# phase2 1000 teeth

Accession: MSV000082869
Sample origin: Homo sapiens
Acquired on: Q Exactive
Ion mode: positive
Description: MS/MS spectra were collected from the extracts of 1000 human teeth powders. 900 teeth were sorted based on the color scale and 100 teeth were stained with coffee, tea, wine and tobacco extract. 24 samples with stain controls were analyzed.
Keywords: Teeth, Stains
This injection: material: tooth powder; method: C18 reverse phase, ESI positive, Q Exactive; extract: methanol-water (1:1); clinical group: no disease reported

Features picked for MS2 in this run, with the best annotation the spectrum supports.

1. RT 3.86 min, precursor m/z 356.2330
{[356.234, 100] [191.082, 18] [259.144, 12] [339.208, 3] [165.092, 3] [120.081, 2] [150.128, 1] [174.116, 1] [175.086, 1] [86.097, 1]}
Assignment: Ion formula C21H30N3O2+; adduct and structure open. Confidence 0.99.
Peak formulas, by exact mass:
  m/z 356.234 C21H30N3O2+ precursor
  m/z 339.208 C21H27N2O2+ (NH3 lost)
  m/z 259.144 C15H19N2O2+ (C6H11N lost)
  m/z 191.082 C10H11N2O2+
  m/z 175.086 C10H11N2O+
  m/z 165.092 C10H13O2+
  m/z 150.128 C10H16N+
  m/z 120.081 C8H10N+
  m/z 86.097 C5H12N+

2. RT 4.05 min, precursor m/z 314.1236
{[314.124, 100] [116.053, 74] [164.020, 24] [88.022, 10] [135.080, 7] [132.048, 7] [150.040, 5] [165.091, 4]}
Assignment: Unassigned.

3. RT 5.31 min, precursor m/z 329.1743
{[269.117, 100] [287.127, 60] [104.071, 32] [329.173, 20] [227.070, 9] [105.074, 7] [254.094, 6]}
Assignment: Ion formula C20H25O4+; adduct and structure open. Confidence 0.99.
Peak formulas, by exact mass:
  m/z 329.173 C20H25O4+ precursor
  m/z 287.127 C17H19O4+ (C3H6 lost)
  m/z 269.117 C17H17O3+ (C3H8O lost)
  m/z 227.070 C14H11O3+

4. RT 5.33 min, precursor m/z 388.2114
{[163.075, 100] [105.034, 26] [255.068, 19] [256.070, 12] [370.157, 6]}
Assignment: Ion formula C22H30NO5+; adduct and structure open. Confidence 1.00.
Peak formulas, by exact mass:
  m/z 163.075 C10H11O2+
  m/z 105.034 C7H5O+

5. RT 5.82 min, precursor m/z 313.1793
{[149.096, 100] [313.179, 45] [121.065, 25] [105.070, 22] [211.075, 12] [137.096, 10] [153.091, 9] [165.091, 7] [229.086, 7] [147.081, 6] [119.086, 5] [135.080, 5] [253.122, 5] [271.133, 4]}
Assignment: Tentative composition C20H25O3+. Confidence 0.75.
Peak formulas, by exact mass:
  m/z 313.179 C20H25O3+ precursor
  m/z 271.133 C17H19O3+ (C3H6 lost)
  m/z 253.122 C17H17O2+ (C3H8O lost)
  m/z 229.086 C14H13O3+ (C6H12 lost)
  m/z 211.075 C14H11O2+
  m/z 165.091 C10H13O2+
  m/z 153.091 C9H13O2+
  m/z 149.096 C10H13O+
  m/z 147.081 C10H11O+
  m/z 137.096 C9H13O+
  m/z 135.080 C9H11O+
  m/z 121.065 C8H9O+
  m/z 119.086 C9H11+
  m/z 105.070 C8H9+

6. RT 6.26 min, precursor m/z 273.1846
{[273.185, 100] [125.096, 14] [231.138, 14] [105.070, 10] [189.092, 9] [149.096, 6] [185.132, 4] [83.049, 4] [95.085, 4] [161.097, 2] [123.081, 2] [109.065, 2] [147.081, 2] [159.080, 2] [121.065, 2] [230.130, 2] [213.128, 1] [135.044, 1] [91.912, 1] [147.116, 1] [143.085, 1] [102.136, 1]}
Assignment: Ion formula C18H25O2+; adduct and structure open. Confidence 1.00.
Peak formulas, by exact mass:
  m/z 273.185 C18H25O2+ precursor
  m/z 231.138 C15H19O2+ (C3H6 lost)
  m/z 230.130 C15H18O2+•
  m/z 213.128 C15H17O+ (C3H8O lost)
  m/z 189.092 C12H13O2+ (C6H12 lost)
  m/z 185.132 C14H17+ (C4H8O2 lost)
  m/z 161.097 C11H13O+
  m/z 159.080 C11H11O+
  m/z 149.096 C10H13O+
  m/z 147.116 C11H15+
  m/z 147.081 C10H11O+
  m/z 143.085 C11H11+
  m/z 135.044 C8H7O2+
  m/z 125.096 C8H13O+
  m/z 123.081 C8H11O+
  m/z 121.065 C8H9O+
  m/z 109.065 C7H9O+
  m/z 105.070 C8H9+
  m/z 95.085 C7H11+
  m/z 83.049 C5H7O+

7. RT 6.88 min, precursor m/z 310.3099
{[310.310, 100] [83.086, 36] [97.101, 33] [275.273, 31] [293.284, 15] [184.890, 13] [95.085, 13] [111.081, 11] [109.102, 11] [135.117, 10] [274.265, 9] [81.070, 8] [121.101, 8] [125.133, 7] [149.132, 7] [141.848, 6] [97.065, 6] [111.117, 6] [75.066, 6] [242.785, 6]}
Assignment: Ion formula C20H40NO+; adduct and structure open. Confidence 1.00.
Peak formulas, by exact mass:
  m/z 310.310 C20H40NO+ precursor
  m/z 293.284 C20H37O+ (NH3 lost)
  m/z 275.273 C20H35+ (H2O + NH3 lost)
  m/z 274.265 C20H34+•
  m/z 149.132 C11H17+
  m/z 135.117 C10H15+
  m/z 125.133 C9H17+
  m/z 121.101 C9H13+
  m/z 111.117 C8H15+
  m/z 111.081 C7H11O+
  m/z 109.102 C8H13+
  m/z 97.101 C7H13+
  m/z 97.065 C6H9O+
  m/z 95.085 C7H11+
  m/z 83.086 C6H11+
  m/z 81.070 C6H9+
